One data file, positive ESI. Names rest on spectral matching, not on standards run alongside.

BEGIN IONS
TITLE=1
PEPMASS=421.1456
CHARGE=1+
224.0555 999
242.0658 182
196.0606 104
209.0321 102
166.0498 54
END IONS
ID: Ion C16H25N2O11+, likely [M+NH4]+ of C16H21NO11; structure open. Elutes at 1.8 min.
Peak assignments: 166.0498 C8H8NO3+; 196.0606 C9H10NO4+; 209.0321 C9H7NO5+•; 224.0555 C10H10NO5+ (C6H15NO6 lost); 242.0658 C10H12NO6+ (C6H13NO5 lost)
Possible structures for C16H21NO11 [M+NH4]+ (probability): COc1ccc2c(c1OC)OC(OC1OC(CO)C(O)C(O)C1O)C(=O)N2O 30%; other 70%

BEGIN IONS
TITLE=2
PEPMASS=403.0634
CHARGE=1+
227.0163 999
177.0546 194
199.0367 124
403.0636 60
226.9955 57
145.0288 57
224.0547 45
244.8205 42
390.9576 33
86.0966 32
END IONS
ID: Ion C17H16NaO10+, likely [M+Na]+ of C17H16O10; structure open. Elutes at 1.9 min.
Peak assignments: 145.0288 C9H5O2+; 177.0546 C10H9O3+; 199.0367 C10H8NaO3+; 227.0163 C7H8NaO7+ (C10H8O3 lost); 403.0636 precursor

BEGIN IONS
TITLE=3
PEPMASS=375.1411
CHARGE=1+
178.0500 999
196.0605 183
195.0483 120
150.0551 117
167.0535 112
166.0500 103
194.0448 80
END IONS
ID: Tentative: HMBOA + O-Hex (C15H19NO9, [M+NH4]+), COc1ccc2c(c1)OC(OC1OC(CO)C(O)C(O)C1O)C(=O)N2, or a close isomer. Belongs to Organic oxygen compounds / Organooxygen compounds. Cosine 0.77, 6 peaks. Elutes at 2.0 min.
Peak assignments: 150.0551 C8H8NO2+; 178.0500 C9H8NO3+ (C6H15NO6 lost); 196.0605 C9H10NO4+ (C6H13NO5 lost)

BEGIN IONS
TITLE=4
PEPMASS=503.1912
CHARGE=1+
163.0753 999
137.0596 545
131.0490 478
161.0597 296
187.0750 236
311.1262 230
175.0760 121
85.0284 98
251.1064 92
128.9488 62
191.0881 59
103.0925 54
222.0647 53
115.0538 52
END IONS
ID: The ion is C26H31O10+. Elutes at 2.3 min.
Peak assignments: 85.0284 C4H5O2+; 115.0538 C9H7+; 131.0490 C9H7O+; 137.0596 C8H9O2+; 161.0597 C10H9O2+; 163.0753 C10H11O2+; 175.0760 C11H11O2+; 187.0750 C12H11O2+; 251.1064 C17H15O2+; 311.1262 C19H19O4+ (C7H12O6 lost)

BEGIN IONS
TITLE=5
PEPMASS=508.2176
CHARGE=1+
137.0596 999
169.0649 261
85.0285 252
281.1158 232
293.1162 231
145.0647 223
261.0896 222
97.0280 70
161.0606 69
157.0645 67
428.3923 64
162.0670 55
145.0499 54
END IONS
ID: Ion C25H34NO10+, likely [M+NH4]+ of C25H30O10; structure open. Likely class: 2-arylbenzofuran flavonoids. Elutes at 2.8 min.
Peak assignments: 85.0285 C4H5O2+; 97.0280 C5H5O2+; 137.0596 C8H9O2+; 145.0499 C6H9O4+; 145.0647 C10H9O+; 157.0645 C11H9O+; 161.0606 C10H9O2+; 169.0649 C12H9O+; 261.0896 C18H13O2+; 281.1158 C18H17O3+

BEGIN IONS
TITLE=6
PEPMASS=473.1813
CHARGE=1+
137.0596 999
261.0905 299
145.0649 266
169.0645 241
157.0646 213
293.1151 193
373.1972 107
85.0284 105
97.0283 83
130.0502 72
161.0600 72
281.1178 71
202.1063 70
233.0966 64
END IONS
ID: The ion is C25H29O9+. Elutes at 2.8 min.
Peak assignments: 85.0284 C4H5O2+; 97.0283 C5H5O2+; 137.0596 C8H9O2+; 145.0649 C10H9O+; 157.0646 C11H9O+; 161.0600 C10H9O2+; 169.0645 C12H9O+; 233.0966 C17H13O+; 261.0905 C18H13O2+; 281.1178 C18H17O3+ (C7H12O6 lost)

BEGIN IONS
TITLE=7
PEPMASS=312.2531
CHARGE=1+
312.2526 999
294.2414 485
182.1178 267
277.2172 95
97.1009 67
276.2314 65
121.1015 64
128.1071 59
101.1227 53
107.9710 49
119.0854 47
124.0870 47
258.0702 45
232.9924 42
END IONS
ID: The ion is C18H34NO3+. Elutes at 3.8 min.
Peak assignments: 97.1009 C7H13+; 119.0854 C9H11+ (C9H23NO3 lost); 121.1015 C9H13+ (C9H21NO3 lost); 128.1071 C7H14NO+ (C11H20O2 lost); 182.1178 C10H16NO2+ (C8H18O lost); 276.2314 C18H30NO+ (2 H2O lost); 277.2172 C18H29O2+ (H2O + NH3 lost); 294.2414 C18H32NO2+ (H2O lost); 312.2526 precursor

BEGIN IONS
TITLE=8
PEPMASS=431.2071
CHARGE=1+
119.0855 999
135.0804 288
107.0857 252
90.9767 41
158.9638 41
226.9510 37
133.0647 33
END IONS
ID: The ion is C24H31O7+. Elutes at 3.9 min.
Peak assignments: 107.0857 C8H11+; 119.0855 C9H11+; 135.0804 C9H11O+

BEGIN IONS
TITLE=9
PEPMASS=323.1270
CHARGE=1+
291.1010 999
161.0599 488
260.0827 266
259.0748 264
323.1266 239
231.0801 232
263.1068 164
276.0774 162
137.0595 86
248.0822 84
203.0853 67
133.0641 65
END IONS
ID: The ion is C20H19O4+. Elutes at 5.0 min.
Peak assignments: 133.0641 C9H9O+ (C11H10O3 lost); 137.0595 C8H9O2+ (C12H10O2 lost); 161.0599 C10H9O2+ (C10H10O2 lost); 203.0853 C16H11+ (C4H8O4 lost); 231.0801 C17H11O+ (C3H8O3 lost); 259.0748 C18H11O2+ (C2H8O2 lost); 260.0827 C18H12O2+•; 263.1068 C18H15O2+ (C2H4O2 lost); 276.0774 C18H12O3+•; 291.1010 C19H15O3+ (CH4O lost); 323.1266 precursor

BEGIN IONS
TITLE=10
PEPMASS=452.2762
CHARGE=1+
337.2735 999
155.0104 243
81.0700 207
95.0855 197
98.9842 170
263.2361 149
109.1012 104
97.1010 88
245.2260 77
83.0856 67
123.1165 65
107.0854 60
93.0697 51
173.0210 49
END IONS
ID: The ion is C21H43NO7P+. Likely class: Glycerophospholipids. Elutes at 5.2 min.
Peak assignments: 81.0700 C6H9+; 83.0856 C6H11+; 93.0697 C7H9+; 95.0855 C7H11+; 97.1010 C7H13+; 98.9842 H4O4P+; 107.0854 C8H11+; 109.1012 C8H13+; 123.1165 C9H15+; 155.0104 C3H8O5P+; 173.0210 C3H10O6P+; 245.2260 C18H29+; 263.2361 C18H31O+ (C3H12NO6P lost)

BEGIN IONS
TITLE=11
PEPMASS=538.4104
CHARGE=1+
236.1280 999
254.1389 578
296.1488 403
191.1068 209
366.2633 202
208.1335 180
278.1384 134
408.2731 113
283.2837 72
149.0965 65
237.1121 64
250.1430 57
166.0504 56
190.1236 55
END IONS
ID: Ion C31H56NO6+, likely [M+H]+ of C31H55NO6; structure open. Elutes at 5.8 min.
Peak assignments: 149.0965 C10H13O+; 166.0504 C8H8NO3+; 190.1236 C12H16NO+; 191.1068 C12H15O2+; 208.1335 C12H18NO2+; 236.1280 C13H18NO3+; 237.1121 C13H17O4+; 250.1430 C14H20NO3+; 254.1389 C13H20NO4+; 278.1384 C15H20NO4+; 296.1488 C15H22NO5+; 366.2633 C21H36NO4+ (C10H20O2 lost); 408.2731 C23H38NO5+ (C8H18O lost)

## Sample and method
Species: Zea mays, Bacillus subtilis
MS platform: Q-Exactive
Preparation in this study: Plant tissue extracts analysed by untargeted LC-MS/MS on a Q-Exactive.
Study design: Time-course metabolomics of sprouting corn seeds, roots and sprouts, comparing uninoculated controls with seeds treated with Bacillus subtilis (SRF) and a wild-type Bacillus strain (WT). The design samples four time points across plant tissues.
This injection: time: time point T4; material: root
Title: Corn Time Laps II
